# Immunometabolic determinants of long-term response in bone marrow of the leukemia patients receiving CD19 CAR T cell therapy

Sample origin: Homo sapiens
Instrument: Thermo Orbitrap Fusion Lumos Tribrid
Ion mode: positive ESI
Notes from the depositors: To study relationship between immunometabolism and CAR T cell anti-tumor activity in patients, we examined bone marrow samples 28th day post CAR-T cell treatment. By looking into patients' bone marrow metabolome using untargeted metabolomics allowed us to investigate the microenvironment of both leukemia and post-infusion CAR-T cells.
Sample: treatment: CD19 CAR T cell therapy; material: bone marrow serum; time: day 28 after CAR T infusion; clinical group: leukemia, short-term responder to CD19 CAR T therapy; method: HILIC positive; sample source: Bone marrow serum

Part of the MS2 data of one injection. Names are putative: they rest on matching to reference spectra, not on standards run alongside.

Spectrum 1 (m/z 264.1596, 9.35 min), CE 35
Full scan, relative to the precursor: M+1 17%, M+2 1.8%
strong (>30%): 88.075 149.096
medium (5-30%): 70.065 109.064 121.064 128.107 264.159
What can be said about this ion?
Ion formula C15H22NO3+; adduct and structure open. Class: Organooxygen compounds. Estimated probability 1.00.
Assigned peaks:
70.065 = C4H8N+
88.075 = C4H10NO+
109.064 = C7H9O+
121.064 = C8H9O+
128.107 = C7H14NO+
149.096 = C10H13O+
264.159 = C15H22NO3+ (precursor)

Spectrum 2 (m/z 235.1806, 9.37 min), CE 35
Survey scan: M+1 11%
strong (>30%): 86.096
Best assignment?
Ion C14H23N2O+, likely [M+H]+ of C14H22N2O; structure open. Estimated probability 0.99.
Assigned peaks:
86.096 = C5H12N+

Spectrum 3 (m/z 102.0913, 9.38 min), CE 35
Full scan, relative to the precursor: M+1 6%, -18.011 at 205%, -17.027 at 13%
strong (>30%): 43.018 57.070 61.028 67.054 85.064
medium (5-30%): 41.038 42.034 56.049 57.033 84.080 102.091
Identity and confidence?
Ion formula C5H12NO+; adduct and structure open. Possibly formed in the source. Estimated probability 1.00.
Assigned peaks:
41.038 = C3H5+
42.034 = C2H4N+
43.018 = C2H3O+
56.049 = C3H6N+
57.033 = C3H5O+
57.070 = C4H9+
67.054 = C5H7+
84.080 = C5H10N+
85.064 = C5H9O+
102.091 = C5H12NO+ (precursor)

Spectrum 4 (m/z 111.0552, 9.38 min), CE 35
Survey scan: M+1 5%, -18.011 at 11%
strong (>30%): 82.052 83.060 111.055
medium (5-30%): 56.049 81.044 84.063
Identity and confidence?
Ion C5H7N2O+, likely [M+H]+ of C5H6N2O; structure open. Class: Azoles. Estimated probability 1.00.
Assigned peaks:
56.049 = C3H6N+
81.044 = C4H5N2+
83.060 = C4H7N2+
111.055 = C5H7N2O+ (precursor)
Chance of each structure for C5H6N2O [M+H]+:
Imidazole-4-acetaldehyde, O=CCc1c[nH]cn1 (0.49)
none of these (0.51)

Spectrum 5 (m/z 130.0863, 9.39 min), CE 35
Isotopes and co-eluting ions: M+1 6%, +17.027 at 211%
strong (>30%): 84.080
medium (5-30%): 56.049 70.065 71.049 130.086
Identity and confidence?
Ion formula C6H12NO2+; adduct and structure open. Class: Carboxylic acids and derivatives. Estimated probability 1.00.
Assigned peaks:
56.049 = C3H6N+
70.065 = C4H8N+
71.049 = C4H7O+
84.080 = C5H10N+
130.086 = C6H12NO2+ (precursor)

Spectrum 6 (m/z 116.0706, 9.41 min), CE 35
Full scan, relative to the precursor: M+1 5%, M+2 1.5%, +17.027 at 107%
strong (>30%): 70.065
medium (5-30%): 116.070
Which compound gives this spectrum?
Ion formula C5H10NO2+; adduct and structure open. Another ion of the same compound would help confirm this. Estimated probability 0.98.
Assigned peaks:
70.065 = C4H8N+
116.070 = C5H10NO2+ (precursor)

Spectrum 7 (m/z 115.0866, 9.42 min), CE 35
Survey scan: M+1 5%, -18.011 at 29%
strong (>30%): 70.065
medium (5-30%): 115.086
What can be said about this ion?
Ion formula C5H11N2O+; adduct and structure open. Class: Carboxylic acids and derivatives. Estimated probability 1.00.
Assigned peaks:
70.065 = C4H8N+
115.086 = C5H11N2O+ (precursor)
Chance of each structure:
3-aminopiperidin-2-one, NC1CCCNC1=O as [M+H]+ (0.26)
Ornithine, NCCCC(N)C(=O)O as [M+H-H2O]+ (0.16)
prolinamide, NC(=O)C1CCCN1 as [M+H]+ (0.04)
none of these (0.54)

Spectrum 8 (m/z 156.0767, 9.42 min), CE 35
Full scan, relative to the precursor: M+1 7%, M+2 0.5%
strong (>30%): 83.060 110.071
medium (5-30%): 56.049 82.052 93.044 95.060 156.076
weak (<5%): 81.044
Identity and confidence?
[M+H]+, C6H9N3O2, NC(Cc1cnc[nH]1)C(=O)O, histidine [level 2].
Assigned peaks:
56.049 = C3H6N+
81.044 = C4H5N2+
83.060 = C4H7N2+
93.044 = C5H5N2+
95.060 = C5H7N2+
110.071 = C5H8N3+ histidine immonium
156.076 = C6H10N3O2+ (precursor)

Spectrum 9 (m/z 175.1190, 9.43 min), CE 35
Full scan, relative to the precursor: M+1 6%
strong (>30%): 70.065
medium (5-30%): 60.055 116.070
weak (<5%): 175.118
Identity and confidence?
[M+H]+, C6H14N4O2, N=C(N)NCCCC(N)C(=O)O, Arginine [level 2] Isomers are not excluded.
Assigned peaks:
70.065 = C4H8N+
116.070 = C5H10NO2+
175.118 = C6H15N4O2+ (precursor)

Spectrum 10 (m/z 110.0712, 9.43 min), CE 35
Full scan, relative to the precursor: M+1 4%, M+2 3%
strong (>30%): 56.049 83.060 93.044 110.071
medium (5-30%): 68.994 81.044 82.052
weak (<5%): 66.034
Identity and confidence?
Ion formula C5H8N3+; adduct and structure open. Possibly formed in the source. Estimated probability 1.00.
Assigned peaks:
56.049 = C3H6N+
66.034 = C4H4N+
81.044 = C4H5N2+
83.060 = C4H7N2+
93.044 = C5H5N2+
110.071 = C5H8N3+ (precursor)

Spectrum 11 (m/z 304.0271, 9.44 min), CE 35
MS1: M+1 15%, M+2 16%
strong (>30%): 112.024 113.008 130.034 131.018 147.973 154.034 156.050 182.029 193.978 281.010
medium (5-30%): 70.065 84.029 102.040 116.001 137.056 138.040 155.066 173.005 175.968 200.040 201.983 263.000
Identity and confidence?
Unassigned.

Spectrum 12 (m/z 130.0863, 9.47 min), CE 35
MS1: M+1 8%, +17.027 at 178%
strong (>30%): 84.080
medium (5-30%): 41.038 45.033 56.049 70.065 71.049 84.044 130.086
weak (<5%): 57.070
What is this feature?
Ion formula C6H12NO2+; adduct and structure open. Class: Carboxylic acids and derivatives. Estimated probability 1.00.
Assigned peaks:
41.038 = C3H5+
45.033 = C2H5O+
56.049 = C3H6N+
57.070 = C4H9+
70.065 = C4H8N+
71.049 = C4H7O+
84.044 = C4H6NO+
84.080 = C5H10N+
130.086 = C6H12NO2+ (precursor)

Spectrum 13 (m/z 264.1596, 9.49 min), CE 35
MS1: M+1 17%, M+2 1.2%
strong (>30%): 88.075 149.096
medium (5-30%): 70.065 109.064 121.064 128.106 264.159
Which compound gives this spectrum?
Ion formula C15H22NO3+; adduct and structure open. Class: Organooxygen compounds. Estimated probability 1.00.
Assigned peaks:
70.065 = C4H8N+
88.075 = C4H10NO+
109.064 = C7H9O+
121.064 = C8H9O+
128.106 = C7H14NO+
149.096 = C10H13O+
264.159 = C15H22NO3+ (precursor)

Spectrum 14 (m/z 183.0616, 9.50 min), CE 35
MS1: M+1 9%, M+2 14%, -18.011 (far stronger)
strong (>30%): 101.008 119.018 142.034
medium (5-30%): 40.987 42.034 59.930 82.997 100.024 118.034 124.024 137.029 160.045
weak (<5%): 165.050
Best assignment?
No confident match or formula.

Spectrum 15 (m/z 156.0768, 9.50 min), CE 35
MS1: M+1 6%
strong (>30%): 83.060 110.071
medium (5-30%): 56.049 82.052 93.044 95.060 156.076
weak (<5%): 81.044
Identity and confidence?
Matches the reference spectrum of histidine. Formula C6H9N3O2, ion [M+H]+, structure NC(Cc1cnc[nH]1)C(=O)O.
Assigned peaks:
56.049 = C3H6N+
81.044 = C4H5N2+
83.060 = C4H7N2+
93.044 = C5H5N2+
95.060 = C5H7N2+
110.071 = C5H8N3+ histidine immonium
156.076 = C6H10N3O2+ (precursor)

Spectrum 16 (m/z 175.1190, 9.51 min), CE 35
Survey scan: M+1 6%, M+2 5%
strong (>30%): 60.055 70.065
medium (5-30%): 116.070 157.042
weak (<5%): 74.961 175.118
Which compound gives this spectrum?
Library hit: Arginine; C6H14N4O2; [M+H]+; N=C(N)NCCCC(N)C(=O)O. Isomers are not excluded.
Assigned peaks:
70.065 = C4H8N+
116.070 = C5H10NO2+
175.118 = C6H15N4O2+ (precursor)

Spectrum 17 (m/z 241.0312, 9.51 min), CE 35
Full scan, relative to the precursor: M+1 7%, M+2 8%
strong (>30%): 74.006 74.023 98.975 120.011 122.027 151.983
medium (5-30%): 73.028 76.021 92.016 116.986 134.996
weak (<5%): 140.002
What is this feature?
C6H12N2O4S2, seen as [M+H]+. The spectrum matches Cystine, NC(CSSCC(N)C(=O)O)C(=O)O (MSI level 2).
Assigned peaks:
73.028 = C3H5O2+
74.006 = C2H4NS+
74.023 = C2H4NO2+
76.021 = C2H6NS+
92.016 = C2H6NOS+
120.011 = C3H6NO2S+
122.027 = C3H8NO2S+
151.983 = C3H6NO2S2+

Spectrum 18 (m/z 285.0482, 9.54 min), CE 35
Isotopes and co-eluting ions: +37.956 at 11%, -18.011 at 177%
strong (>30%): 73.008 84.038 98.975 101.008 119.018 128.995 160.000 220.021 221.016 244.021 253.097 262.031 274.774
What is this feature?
No confident match or formula.

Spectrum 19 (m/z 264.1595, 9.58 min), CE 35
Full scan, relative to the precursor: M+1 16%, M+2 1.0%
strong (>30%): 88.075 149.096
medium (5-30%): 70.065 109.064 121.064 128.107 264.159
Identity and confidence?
Ion formula C15H22NO3+; adduct and structure open. Class: Organooxygen compounds. Estimated probability 1.00.
Assigned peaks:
70.065 = C4H8N+
88.075 = C4H10NO+
109.064 = C7H9O+
121.064 = C8H9O+
128.107 = C7H14NO+
149.096 = C10H13O+
264.159 = C15H22NO3+ (precursor)

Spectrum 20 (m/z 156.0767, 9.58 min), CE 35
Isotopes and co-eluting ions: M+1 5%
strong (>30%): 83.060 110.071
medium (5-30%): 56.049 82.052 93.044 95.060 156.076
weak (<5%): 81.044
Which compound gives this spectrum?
[M+H]+ of histidine (C6H9N3O2); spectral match. NC(Cc1cnc[nH]1)C(=O)O.
Assigned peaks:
56.049 = C3H6N+
81.044 = C4H5N2+
83.060 = C4H7N2+
93.044 = C5H5N2+
95.060 = C5H7N2+
110.071 = C5H8N3+ histidine immonium
156.076 = C6H10N3O2+ (precursor)

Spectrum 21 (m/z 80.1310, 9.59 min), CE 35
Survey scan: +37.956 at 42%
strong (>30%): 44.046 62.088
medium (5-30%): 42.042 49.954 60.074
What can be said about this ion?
Not annotated.

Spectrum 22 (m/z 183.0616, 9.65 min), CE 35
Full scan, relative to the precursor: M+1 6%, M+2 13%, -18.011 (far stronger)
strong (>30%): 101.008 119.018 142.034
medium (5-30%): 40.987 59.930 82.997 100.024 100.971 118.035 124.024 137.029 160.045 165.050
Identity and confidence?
Unknown.

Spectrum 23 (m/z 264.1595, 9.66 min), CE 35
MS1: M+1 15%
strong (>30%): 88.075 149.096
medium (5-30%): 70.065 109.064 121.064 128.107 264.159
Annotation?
Ion formula C15H22NO3+; adduct and structure open. Class: Organooxygen compounds. Estimated probability 1.00.
Assigned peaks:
70.065 = C4H8N+
88.075 = C4H10NO+
109.064 = C7H9O+
121.064 = C8H9O+
128.107 = C7H14NO+
149.096 = C10H13O+
264.159 = C15H22NO3+ (precursor)

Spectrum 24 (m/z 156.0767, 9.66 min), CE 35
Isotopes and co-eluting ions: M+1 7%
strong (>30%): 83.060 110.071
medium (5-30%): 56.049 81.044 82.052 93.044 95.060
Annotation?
[M+H]+, C6H9N3O2, NC(Cc1cnc[nH]1)C(=O)O, histidine [level 2]. Belongs to Carboxylic acids and derivatives.
Assigned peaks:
56.049 = C3H6N+
81.044 = C4H5N2+
83.060 = C4H7N2+
93.044 = C5H5N2+
95.060 = C5H7N2+
110.071 = C5H8N3+ histidine immonium

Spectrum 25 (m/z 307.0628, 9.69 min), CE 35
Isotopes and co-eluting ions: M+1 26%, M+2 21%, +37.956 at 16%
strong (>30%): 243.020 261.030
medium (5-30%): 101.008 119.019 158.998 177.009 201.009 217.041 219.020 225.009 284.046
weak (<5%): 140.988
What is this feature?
No annotation.
